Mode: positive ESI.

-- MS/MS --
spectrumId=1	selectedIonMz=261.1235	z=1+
91.0521; 0.11,
92.0556; 0.01,
96.0436; 0.03 (C5H6NO+),
98.0585; 0.15 (C5H8NO+),
99.0605; 0.02,
107.0478; 1.00 (C7H7O+ hydroxybenzyl),
108.0515; 0.08,
112.0257; 0.02,
113.0700; 0.16 (C5H9N2O+),
114.0537; 0.02 (C5H8NO2+),
114.0725; 0.02,
118.0645; 0.02 (C8H8N+),
119.0482; 0.18 (C8H7O+),
121.0639; 0.02 (C8H9O+),
122.0588; 0.02 (C7H8NO+),
136.0745; 0.87 (C8H10NO+ tyrosine immonium),
137.0778; 0.10,
147.0439; 0.06 (C9H7O2+),
153.0649; 0.05 (C7H9N2O2+),
154.0729; 0.46,
155.0804; 0.21 (C7H11N2O2+),
156.0822; 0.02,
164.0701; 0.02 (C9H10NO2+),
188.1060; 0.08 (C12H14NO+),
189.1093; 0.01,
215.1156; 0.01,
233.1280; 0.04 (C13H17N2O2+),
261.1226; 0.10 (C14H17N2O3+ (precursor))
Call: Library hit: cyclo(tyrosyl-prolyl); C14H16N2O3; [M+H]+; O=C1C(Cc2ccc(O)cc2)N=C(O)C2CCCN12. A positional isomer or stereoisomer could give the same spectrum. Compound class: Organic acids and derivatives / Carboxylic acids and derivatives. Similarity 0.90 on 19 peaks. It comes off at 117 s.

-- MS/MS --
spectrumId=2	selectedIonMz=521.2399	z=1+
107.0480; 0.03,
116.0679; 0.02,
120.0792; 0.02,
136.0745; 0.16 (C8H10NO+),
137.0772; 0.02,
147.0441; 0.01,
154.0735; 0.01,
155.0802; 0.06 (C7H11N2O2+),
233.1285; 0.04 (C13H17N2O2+),
261.1232; 1.00 (C14H17N2O3+),
262.1268; 0.15,
263.1375; 0.03
Call: Ion formula C28H33N4O6+; adduct and structure open. Likely class: Carboxylic acids and derivatives. It comes off at 119 s.

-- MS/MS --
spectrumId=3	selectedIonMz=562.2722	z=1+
86.0957; 0.14 (C5H12N+),
134.0446; 0.07,
142.1222; 0.11 (C8H16NO+),
169.0970; 0.07 (C8H13N2O2+),
173.1285; 0.76 (C8H17N2O2+),
174.1308; 0.07,
183.1122; 0.07 (C9H15N2O2+),
187.1073; 0.29 (C8H15N2O3+),
187.1436; 0.67 (C9H19N2O2+),
188.1448; 0.08,
197.1283; 1.00 (C10H17N2O2+),
198.1306; 0.16,
201.1230; 0.37 (C9H17N2O3+),
214.0341; 0.06,
215.1031; 0.58 (C9H15N2O4+),
215.1390; 0.69 (C10H19N2O3+),
231.0627; 0.11,
249.0719; 0.85 (C8H13N2O7+),
250.0753; 0.10,
296.1974; 0.40,
297.1974; 0.09,
316.1514; 0.18 (C13H22N3O6+),
330.1317; 0.07,
348.1406; 0.37 (C13H22N3O8+),
349.1424; 0.08,
429.2328; 0.14,
449.1893; 0.15,
562.2720; 0.15 (C23H40N5O11+ (precursor))
Call: C23H40N5O11+; most likely C23H39N5O11 as [M+H]+. No structure assigned. It comes off at 122 s.

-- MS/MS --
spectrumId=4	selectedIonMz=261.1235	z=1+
86.0963; 0.19 (C5H12N+),
91.0526; 0.31 (C7H7+),
96.0435; 0.11 (C5H6NO+),
98.0592; 0.29 (C5H8NO+),
103.0543; 0.17 (C8H7+),
107.0489; 0.67 (C7H7O+),
108.0492; 0.26,
110.0865; 0.10,
113.0682; 0.24,
116.0696; 0.36 (C5H10NO2+),
119.0480; 0.10 (C8H7O+),
120.0783; 0.78,
129.0998; 0.16,
130.0868; 0.34 (C6H12NO2+),
136.0739; 1.00 (C8H10NO+),
140.0040; 0.13,
147.0448; 0.13,
147.1078; 0.17,
149.1024; 0.12,
153.0636; 0.16,
154.0729; 0.19,
155.0819; 0.20 (C7H11N2O2+),
157.1336; 0.15,
188.1212; 0.12,
213.1199; 0.09,
226.1540; 0.16,
244.1674; 0.24,
245.1704; 0.11
Call: Ion formula C14H17N2O3+; adduct and structure open. Likely class: Carboxylic acids and derivatives. It comes off at 122 s.

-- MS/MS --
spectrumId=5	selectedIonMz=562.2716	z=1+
86.0951; 0.13 (C5H12N+),
134.0434; 0.11 (C4H8NO4+),
142.1217; 0.12 (C8H16NO+),
169.0958; 0.06 (C8H13N2O2+),
173.1281; 0.66 (C8H17N2O2+),
174.1318; 0.06,
183.1141; 0.07,
187.1072; 0.26 (C8H15N2O3+),
187.1437; 0.58 (C9H19N2O2+),
197.1282; 1.00 (C10H17N2O2+),
198.1313; 0.09,
201.1234; 0.38 (C9H17N2O3+),
215.1033; 0.58 (C9H15N2O4+),
215.1390; 0.63 (C10H19N2O3+),
216.1422; 0.07,
231.0603; 0.09 (C8H11N2O6+),
249.0721; 0.79 (C8H13N2O7+),
250.0742; 0.09,
296.1974; 0.32,
297.1982; 0.06,
300.0995; 0.06 (C20H14NO2+),
316.1507; 0.21 (C13H22N3O6+),
330.1295; 0.05 (C13H20N3O7+),
348.1404; 0.31 (C13H22N3O8+),
349.1454; 0.07,
429.2342; 0.13,
449.1876; 0.08,
562.2725; 0.13 (C23H40N5O11+ (precursor))
Call: C23H40N5O11+; most likely C23H39N5O11 as [M+H]+. No structure assigned. It comes off at 123 s.

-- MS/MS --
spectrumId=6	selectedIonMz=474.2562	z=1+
102.0535; 0.13 (C4H8NO2+),
127.0858; 0.12 (C6H11N2O+),
132.1013; 0.23 (C6H14NO2+),
169.0973; 0.41 (C8H13N2O2+),
181.0599; 0.09 (C8H9N2O3+),
185.0537; 0.10 (C7H9N2O4+),
186.1235; 0.28 (C8H16N3O2+),
197.0914; 0.46 (C9H13N2O3+),
197.1284; 0.39 (C10H17N2O2+),
199.0718; 0.19 (C8H11N2O4+),
214.1192; 0.89,
215.1213; 0.09,
216.0975; 0.63 (C8H14N3O4+),
226.0824; 0.29,
243.1343; 1.00 (C11H19N2O4+),
244.0934; 0.68,
244.1362; 0.12,
245.0956; 0.11,
261.1441; 0.13 (C11H21N2O5+),
277.1183; 0.16,
281.1145; 0.16,
294.1449; 0.09,
298.1402; 0.20,
326.1340; 0.25 (C14H20N3O6+),
341.1364; 0.09,
343.1623; 0.22,
375.1869; 0.16 (C15H27N4O7+),
411.2244; 0.13 (C19H31N4O6+)
Call: C20H36N5O8+; most likely C20H35N5O8 as [M+H]+. No structure assigned. It comes off at 125 s.
Possible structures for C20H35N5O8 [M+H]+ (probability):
- CC(C)CC(NC(=O)C(CCC(=O)O)NC(=O)C(CC(N)=O)NC(=O)C(N)C(C)C)C(=O)O (in silico) (0.11)
- CCC(C)C(NC(=O)C(CCC(=O)O)NC(=O)C(CC(N)=O)NC(=O)C(N)C(C)C)C(=O)O (in silico) (0.04)
- not listed (0.85)

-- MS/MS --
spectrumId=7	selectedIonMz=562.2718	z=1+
86.0953; 0.15 (C5H12N+),
134.0442; 0.10,
142.1215; 0.14 (C8H16NO+),
173.1281; 0.78 (C8H17N2O2+),
174.1322; 0.11,
183.1107; 0.08,
187.1085; 0.23,
187.1438; 0.74 (C9H19N2O2+),
188.1447; 0.08,
197.1283; 1.00 (C10H17N2O2+),
198.1313; 0.13,
201.1234; 0.38 (C9H17N2O3+),
215.1026; 0.79 (C9H15N2O4+),
215.1391; 0.67 (C10H19N2O3+),
216.1394; 0.11,
231.0624; 0.15,
243.1348; 0.07,
249.0706; 0.88,
250.0763; 0.10,
296.1963; 0.46 (C15H26N3O3+),
297.1986; 0.08,
300.0976; 0.07 (C15H14N3O4+),
316.1502; 0.20 (C13H22N3O6+),
348.1401; 0.36 (C13H22N3O8+),
349.1440; 0.06,
429.2359; 0.12,
449.1875; 0.14,
562.2687; 0.19 (C23H40N5O11+ (precursor))
Call: C23H40N5O11+; most likely C23H39N5O11 as [M+H]+. No structure assigned. It comes off at 125 s.

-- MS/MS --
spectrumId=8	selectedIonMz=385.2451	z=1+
86.0941; 0.03,
98.0588; 0.03,
110.0673; 0.01,
126.0526; 0.02,
169.1326; 0.13 (C9H17N2O+),
170.1360; 0.02,
183.1486; 1.00 (C10H19N2O+),
184.1519; 0.12,
185.1573; 0.01,
189.1229; 0.26 (C8H17N2O3+),
190.1266; 0.02,
197.1294; 0.22,
198.1271; 0.01,
211.1436; 0.37 (C11H19N2O2+),
212.1478; 0.06,
229.1537; 0.01,
244.1647; 0.02,
286.1763; 0.62,
287.1791; 0.08,
288.1780; 0.01,
310.2148; 0.02,
385.2474; 0.05
Call: C18H33N4O5+; most likely C18H32N4O5 as [M+H]+. No structure assigned. Likely class: Polypeptides. It comes off at 126 s.
Possible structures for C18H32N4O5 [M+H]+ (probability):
- CC(C)CC(NC(=O)C1CCCN1C(=O)C(N)C(C)C)C(=O)NCC(=O)O (in silico) (0.17)
- CCC(C)C(NC(=O)C1CCCN1C(=O)C(N)C(C)C)C(=O)NCC(=O)O (in silico) (0.05)
- not listed (0.78)

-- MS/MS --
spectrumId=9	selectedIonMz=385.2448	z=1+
86.0956; 0.05 (C5H12N+),
98.0583; 0.03,
110.0706; 0.02,
126.0537; 0.02,
147.1108; 0.01,
169.1329; 0.19 (C9H17N2O+),
170.1376; 0.02,
183.1487; 1.00 (C10H19N2O+),
184.1520; 0.09,
189.1228; 0.27 (C8H17N2O3+),
190.1246; 0.02,
197.1281; 0.25 (C10H17N2O2+),
198.1308; 0.02,
211.1441; 0.41 (C11H19N2O2+),
212.1471; 0.05,
225.1248; 0.02,
244.1655; 0.05 (C11H22N3O3+),
245.1665; 0.01,
286.1769; 0.67,
287.1790; 0.08,
288.1825; 0.02,
310.2171; 0.02,
341.2201; 0.02,
385.2438; 0.05 (C18H33N4O5+ (precursor))
Call: C18H33N4O5+; most likely C18H32N4O5 as [M+H]+. No structure assigned. Likely class: Polypeptides. It comes off at 128 s.
Possible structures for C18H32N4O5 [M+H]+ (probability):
- CC(C)CC(NC(=O)C1CCCN1C(=O)C(N)C(C)C)C(=O)NCC(=O)O (in silico) (0.17)
- CCC(C)C(NC(=O)C1CCCN1C(=O)C(N)C(C)C)C(=O)NCC(=O)O (in silico) (0.05)
- not listed (0.78)

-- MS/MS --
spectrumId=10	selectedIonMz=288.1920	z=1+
84.0425; 0.03,
86.0950; 1.00 (C5H12N+),
87.0973; 0.04,
101.0355; 0.02,
103.0517; 0.04,
109.9894; 0.02,
118.0859; 0.81 (C5H12NO2+),
119.0851; 0.04,
119.1021; 0.02,
120.0816; 0.09 (C8H10N+),
121.0855; 0.05,
129.1015; 0.82 (C6H13N2O+),
130.1013; 0.04,
136.0755; 0.04,
140.0658; 0.02,
143.1154; 0.23,
144.1196; 0.04,
157.0974; 0.07 (C7H13N2O2+),
171.1141; 0.07,
172.1125; 0.02,
175.0809; 0.02,
175.1069; 0.27 (C7H15N2O3+),
183.1165; 0.02,
187.1321; 0.02,
197.1634; 0.04,
209.0632; 0.02,
228.1027; 0.04,
245.1294; 0.02
Call: C13H26N3O4+; most likely C13H25N3O4 as [M+H]+. No structure assigned. Likely class: Polypeptides. It comes off at 128 s.
Possible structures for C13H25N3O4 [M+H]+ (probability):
- Ile-Gly-Val, CCC(C)C(N)C(=O)NCC(=O)NC(C(=O)O)C(C)C (0.13)
- Leu-Gly-Val, CC(C)CC(N)C(=O)NCC(=O)NC(C(=O)O)C(C)C (0.11)
- not listed (0.76)

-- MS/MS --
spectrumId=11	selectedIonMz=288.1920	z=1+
86.0951; 1.00 (C5H12N+),
87.0974; 0.07,
118.0852; 0.60 (C5H12NO2+),
119.0866; 0.04,
125.1045; 0.01,
129.1010; 0.63 (C6H13N2O+),
130.1061; 0.04,
143.1163; 0.08 (C7H15N2O+),
157.0961; 0.02,
171.1129; 0.05 (C8H15N2O2+),
175.1067; 0.27 (C7H15N2O3+),
176.1129; 0.02
Call: C13H26N3O4+; most likely C13H25N3O4 as [M+H]+. No structure assigned. It comes off at 131 s.
Possible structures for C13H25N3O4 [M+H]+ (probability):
- Gly-Val-Leu, CC(C)CC(NC(=O)C(NC(=O)CN)C(C)C)C(=O)O (0.10)
- Gly-Leu-Val, CC(C)CC(NC(=O)CN)C(=O)NC(C(=O)O)C(C)C (0.08)
- Leu-Gly-Val, CC(C)CC(N)C(=O)NCC(=O)NC(C(=O)O)C(C)C (0.07)
- Gly-Ile-Val, CCC(C)C(NC(=O)CN)C(=O)NC(C(=O)O)C(C)C (0.06)
- Gly-Val-Ile, CCC(C)C(NC(=O)C(NC(=O)CN)C(C)C)C(=O)O (0.05)
- not listed (0.64)

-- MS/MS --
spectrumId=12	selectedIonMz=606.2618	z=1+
102.0527; 0.07,
140.0694; 0.15 (C7H10NO2+),
168.0631; 0.09,
171.1126; 0.11 (C8H15N2O2+),
175.1065; 0.09 (C7H15N2O3+),
181.0593; 0.13 (C8H9N2O3+),
183.1451; 0.07,
185.0910; 0.18 (C8H13N2O3+),
197.1286; 0.13 (C10H17N2O2+),
199.0724; 0.15,
203.1018; 1.00 (C8H15N2O4+),
204.1053; 0.15,
217.0814; 0.62 (C8H13N2O5+),
217.1175; 0.10 (C9H17N2O4+),
227.0662; 0.14 (C9H11N2O5+),
231.0975; 0.72 (C9H15N2O5+),
243.1346; 0.33,
245.0771; 0.92 (C9H13N2O6+),
246.0815; 0.12,
298.1395; 0.11 (C13H20N3O5+),
328.1142; 0.21,
346.1252; 0.75 (C13H20N3O8+),
347.1292; 0.15,
356.1084; 0.09 (C14H18N3O8+),
358.1639; 0.09,
376.1688; 0.17,
475.1688; 0.18,
606.2611; 0.12 (C24H40N5O13+ (precursor))
Call: C24H40N5O13+; most likely C24H39N5O13 as [M+H]+. No structure assigned. Likely class: Carboxylic acids and derivatives. It comes off at 135 s.
Possible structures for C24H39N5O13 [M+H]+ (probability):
- CCC(C)C(NC(=O)C(CCC(=O)O)NC(=O)C(CC(=O)O)NC(=O)C(CCC(=O)O)NC(=O)C(N)C(C)O)C(=O)O (in silico) (0.06)
- CC(C)CC(NC(=O)C(CCC(=O)O)NC(=O)C(CC(=O)O)NC(=O)C(CCC(=O)O)NC(=O)C(N)C(C)O)C(=O)O (in silico) (0.04)
- not listed (0.90)

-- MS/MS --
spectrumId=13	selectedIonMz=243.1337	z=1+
84.0431; 0.89 (C4H6NO+),
86.0822; 0.08,
86.0980; 0.28,
98.0567; 0.05,
109.0670; 0.05,
109.1032; 0.07,
110.0996; 0.06,
113.0700; 0.08 (C5H9N2O+),
113.1052; 0.18,
120.0753; 0.05,
124.1099; 0.06,
129.0634; 0.04,
132.1032; 0.06,
137.9520; 0.05,
141.1011; 0.15 (C7H13N2O+),
141.1282; 0.05,
148.0706; 0.06,
152.1035; 0.27,
155.0839; 0.05,
157.1093; 0.13,
169.1351; 0.24,
178.1260; 0.05,
179.0103; 0.06,
193.0297; 0.05,
197.1289; 1.00 (C10H17N2O2+),
198.1309; 0.07,
211.1551; 0.06,
228.1825; 0.06
Call: C11H19N2O4+; most likely C11H18N2O4 as [M+H]+. No structure assigned. Likely class: Carboxylic acids and derivatives. It comes off at 135 s.
Possible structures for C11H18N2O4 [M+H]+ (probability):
- Pyroglutamylleucine, CC(C)CC(NC(=O)C1CCC(=O)N1)C(=O)O (0.21)
- PyroglutamylIsoleucine, CCC(C)C(NC(=O)C1CCC(=O)N1)C(=O)O (0.05)
- not listed (0.74)

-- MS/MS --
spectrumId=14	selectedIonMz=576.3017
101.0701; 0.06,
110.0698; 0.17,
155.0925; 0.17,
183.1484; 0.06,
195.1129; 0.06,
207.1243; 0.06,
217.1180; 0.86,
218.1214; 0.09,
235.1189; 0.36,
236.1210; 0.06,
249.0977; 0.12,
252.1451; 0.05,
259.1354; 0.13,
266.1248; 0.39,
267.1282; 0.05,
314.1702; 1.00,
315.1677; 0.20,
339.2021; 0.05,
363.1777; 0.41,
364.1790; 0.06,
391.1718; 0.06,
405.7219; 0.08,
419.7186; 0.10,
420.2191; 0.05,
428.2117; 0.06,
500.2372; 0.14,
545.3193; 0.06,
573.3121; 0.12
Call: Unassigned. It comes off at 144 s.

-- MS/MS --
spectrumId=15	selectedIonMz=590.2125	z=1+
102.0534; 0.42 (C4H8NO2+),
130.0490; 0.15 (C5H8NO3+),
148.0593; 0.59 (C5H10NO4+),
149.0641; 0.05,
155.0814; 0.13 (C7H11N2O2+),
167.0808; 0.90 (C8H11N2O2+),
168.0838; 0.09,
173.0914; 0.13 (C7H13N2O3+),
183.0758; 0.14 (C8H11N2O3+),
195.0764; 0.05 (C9H11N2O3+),
201.0864; 0.32 (C8H13N2O4+),
215.0840; 0.56,
216.0873; 0.05,
219.0970; 0.68 (C8H15N2O5+),
220.1003; 0.08,
243.0796; 0.75,
244.0829; 0.12,
312.1172; 0.09,
330.1280; 0.05,
344.1275; 0.17,
345.1326; 0.05,
348.1396; 0.05,
354.1106; 0.06,
372.1224; 1.00,
373.1263; 0.19,
374.1281; 0.05,
397.1552; 0.05,
443.1584; 0.15
Call: C23H36N5O11S+; most likely C23H35N5O11S as [M+H]+. No structure assigned. Likely class: Polypeptides. It comes off at 144 s.
Possible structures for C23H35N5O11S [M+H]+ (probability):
- CSCCC(NC(=O)C1CCC(=O)N1)C(=O)NC(CCC(=O)O)C(=O)NC(C)C(=O)NC(CCC(=O)O)C(=O)O (in silico) (0.23)
- not listed (0.77)

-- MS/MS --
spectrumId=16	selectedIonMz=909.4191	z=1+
169.1340; 0.02,
215.1388; 1.00 (C10H19N2O3+),
216.1418; 0.10,
217.1446; 0.01,
241.0833; 0.01,
338.1351; 0.05,
409.2083; 0.02,
437.2027; 0.02,
455.2122; 0.39,
456.2155; 0.09,
457.2192; 0.01
Call: Ion formula C40H61N8O16+; adduct and structure open. It comes off at 149 s.
Possible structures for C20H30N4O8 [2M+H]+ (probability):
- CC(C)C(NC(=O)C1CCCN1C(=O)C(CCC(=O)O)NC(=O)C1CCC(=O)N1)C(=O)O (in silico) (0.21)
- not listed (0.79)

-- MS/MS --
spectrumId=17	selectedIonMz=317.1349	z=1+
84.0420; 0.51,
84.0774; 0.15,
86.0962; 0.26 (C5H12N+),
102.0535; 0.63 (C4H8NO2+),
102.0896; 0.39 (C5H12NO+),
103.0585; 0.10,
104.0552; 0.10,
116.0705; 0.17 (C5H10NO2+),
120.0770; 0.13,
123.1159; 0.25 (C9H15+),
128.1040; 0.10,
129.1024; 0.12 (C6H13N2O+),
130.0497; 1.00 (C5H8NO3+),
142.0851; 0.99 (C7H12NO2+),
143.0832; 0.15,
143.1172; 0.16 (C7H15N2O+),
148.0620; 0.53,
156.0806; 0.09 (C11H10N+),
156.1116; 0.10,
158.0942; 0.17 (C11H12N+),
159.0543; 0.09 (C9H7N2O+),
169.0598; 0.16 (C7H9N2O3+),
171.0778; 0.21,
175.1188; 0.30,
183.1537; 0.10,
189.1215; 0.10 (C8H17N2O3+),
203.1118; 0.12,
205.1189; 0.14 (C8H17N2O4+)
Call: C13H21N2O7+; most likely C13H20N2O7 as [M+H]+. No structure assigned. Likely class: Carboxylic acids and derivatives. It comes off at 149 s.

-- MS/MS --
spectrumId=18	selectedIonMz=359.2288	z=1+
84.0426; 0.09,
86.0944; 0.11,
87.0988; 0.03,
101.0695; 0.05 (C4H9N2O+),
110.0696; 0.04 (C5H8N3+),
118.0851; 0.08 (C5H12NO2+),
129.1014; 0.05 (C6H13N2O+),
131.1174; 0.14 (C6H15N2O+),
132.1197; 0.03,
136.0766; 0.03,
155.1133; 0.03,
156.0755; 0.03,
166.0867; 0.13 (C9H12NO2+),
181.0611; 0.05 (C8H9N2O3+),
181.0984; 0.07,
182.1283; 0.11 (C9H16N3O+),
183.1124; 0.50 (C9H15N2O2+),
184.1138; 0.08,
208.0970; 0.11,
209.0538; 0.05,
209.0939; 0.04,
211.1045; 0.03,
225.1217; 0.05 (C11H17N2O3+),
228.1339; 1.00 (C10H18N3O3+),
229.1198; 0.39,
230.1250; 0.07,
242.1519; 0.10,
246.1466; 0.08 (C15H20NO2+)
Call: C16H31N4O5+; most likely C16H30N4O5 as [M+H]+. No structure assigned. Likely class: Carboxylic acids and derivatives. It comes off at 151 s.
Possible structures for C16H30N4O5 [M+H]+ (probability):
- Ile-Gln-Val, CCC(C)C(N)C(=O)NC(CCC(N)=O)C(=O)NC(C(=O)O)C(C)C (0.18)
- Leu-Gln-Val, CC(C)CC(N)C(=O)NC(CCC(N)=O)C(=O)NC(C(=O)O)C(C)C (0.09)
- not listed (0.73)

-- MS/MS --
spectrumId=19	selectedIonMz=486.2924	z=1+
120.0781; 0.07,
129.1009; 0.09 (C6H13N2O+),
147.0750; 0.12 (C5H11N2O3+),
159.0766; 0.09 (C6H11N2O3+),
169.1326; 0.36 (C9H17N2O+),
171.1130; 0.11 (C8H15N2O2+),
177.0881; 0.09,
183.1480; 1.00 (C10H19N2O+),
184.1505; 0.13,
197.1284; 0.57 (C10H17N2O2+),
198.1309; 0.08,
200.1031; 0.10,
211.1433; 0.57 (C11H19N2O2+),
212.1452; 0.10,
215.1378; 0.11 (C10H19N2O3+),
217.1273; 0.08 (C8H17N4O3+),
218.1161; 0.10 (C13H16NO2+),
244.1282; 0.17 (C10H18N3O4+),
268.1653; 0.27 (C13H22N3O3+),
272.1575; 0.20 (C12H22N3O4+),
290.1752; 0.11 (C17H24NO3+),
310.2135; 0.09,
341.1812; 0.13 (C15H25N4O5+),
367.2333; 0.09 (C18H31N4O4+),
369.2117; 0.07 (C17H29N4O5+),
387.2235; 0.62 (C17H31N4O6+),
388.2266; 0.15,
486.2917; 0.30 (C22H40N5O7+ (precursor))
Call: C22H40N5O7+; most likely C22H39N5O7 as [M+H]+. No structure assigned. Likely class: Polypeptides. It comes off at 151 s.

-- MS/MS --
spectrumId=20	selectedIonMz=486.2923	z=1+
110.0696; 0.05 (C5H8N3+),
120.0801; 0.09 (C8H10N+),
126.0542; 0.07 (C6H8NO2+),
147.0764; 0.08 (C5H11N2O3+),
159.0752; 0.11 (C6H11N2O3+),
169.1334; 0.33 (C9H17N2O+),
171.1126; 0.15 (C8H15N2O2+),
177.0879; 0.10,
183.1491; 1.00 (C10H19N2O+),
184.1529; 0.11,
197.1285; 0.40 (C10H17N2O2+),
198.1314; 0.08,
211.1438; 0.59 (C11H19N2O2+),
212.1511; 0.09,
215.1412; 0.07 (C15H19O+),
217.1321; 0.11 (C13H17N2O+),
244.1284; 0.23 (C10H18N3O4+),
245.1303; 0.07,
268.1658; 0.22,
272.1597; 0.15 (C12H22N3O4+),
290.1694; 0.09 (C12H24N3O5+),
300.1537; 0.07 (C13H22N3O5+),
310.2132; 0.08,
341.1819; 0.20,
367.2324; 0.08 (C18H31N4O4+),
387.2239; 0.64 (C17H31N4O6+),
388.2293; 0.12,
486.2890; 0.27 (C22H40N5O7+ (precursor))
Call: C22H40N5O7+; most likely C22H39N5O7 as [M+H]+. No structure assigned. Likely class: Polypeptides. It comes off at 153 s.

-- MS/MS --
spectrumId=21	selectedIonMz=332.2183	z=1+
84.0442; 0.02,
86.0948; 0.57 (C5H12N+),
87.0975; 0.04,
110.0702; 0.03,
118.0845; 0.37 (C5H12NO2+),
125.1075; 0.04,
128.1061; 0.03,
129.1011; 0.03,
142.1221; 0.48 (C8H16NO+),
143.1232; 0.04,
152.1065; 0.08 (C9H14NO+),
155.1168; 0.16 (C8H15N2O+),
156.0750; 0.02,
173.1275; 0.61 (C8H17N2O2+),
174.1298; 0.06,
183.1134; 0.10 (C9H15N2O2+),
185.1629; 0.09 (C10H21N2O+),
187.1443; 0.46 (C9H19N2O2+),
188.1470; 0.04,
197.1275; 0.06 (C10H17N2O2+),
201.1233; 0.32 (C9H17N2O3+),
202.1285; 0.04,
215.1386; 0.13 (C10H19N2O3+),
219.1338; 1.00 (C9H19N2O4+),
220.1376; 0.15,
221.1025; 0.03,
229.1167; 0.04,
231.1698; 0.04 (C11H23N2O3+)
Call: C15H30N3O5+; most likely C15H29N3O5 as [M+H]+. No structure assigned. Likely class: Polypeptides. It comes off at 156 s.
Possible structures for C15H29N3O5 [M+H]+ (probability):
- Ile-Thr-Val, CCC(C)C(N)C(=O)NC(C(=O)NC(C(=O)O)C(C)C)C(C)O (0.28)
- Leu-Thr-Val, CC(C)CC(N)C(=O)NC(C(=O)NC(C(=O)O)C(C)C)C(C)O (0.18)
- not listed (0.54)

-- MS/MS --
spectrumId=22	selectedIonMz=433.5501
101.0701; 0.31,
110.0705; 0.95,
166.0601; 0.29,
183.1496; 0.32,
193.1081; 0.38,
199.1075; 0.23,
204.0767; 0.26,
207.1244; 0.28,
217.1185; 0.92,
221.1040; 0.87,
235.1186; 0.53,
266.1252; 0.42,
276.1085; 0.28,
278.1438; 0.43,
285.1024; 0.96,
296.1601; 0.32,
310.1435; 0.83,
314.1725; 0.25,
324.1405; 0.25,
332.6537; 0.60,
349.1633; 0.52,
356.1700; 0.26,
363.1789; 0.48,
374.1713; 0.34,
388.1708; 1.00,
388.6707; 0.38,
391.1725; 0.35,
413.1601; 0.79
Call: Not annotated. It comes off at 157 s.

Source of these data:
Species: Staphylococcus aureus
Acquired on: impact
Study design: Untargeted LC-MS/MS metabolomics of Staphylococcus aureus strains grown in liquid culture in two media, CA-MHB and RPMI with 10% LB. Cultures were sampled at several time points across growth, which supports comparisons of medium and strain.
Method: positive polarity, MS2
Strain: D712
Medium: CA-MHB
Time: 3.00 h
Study: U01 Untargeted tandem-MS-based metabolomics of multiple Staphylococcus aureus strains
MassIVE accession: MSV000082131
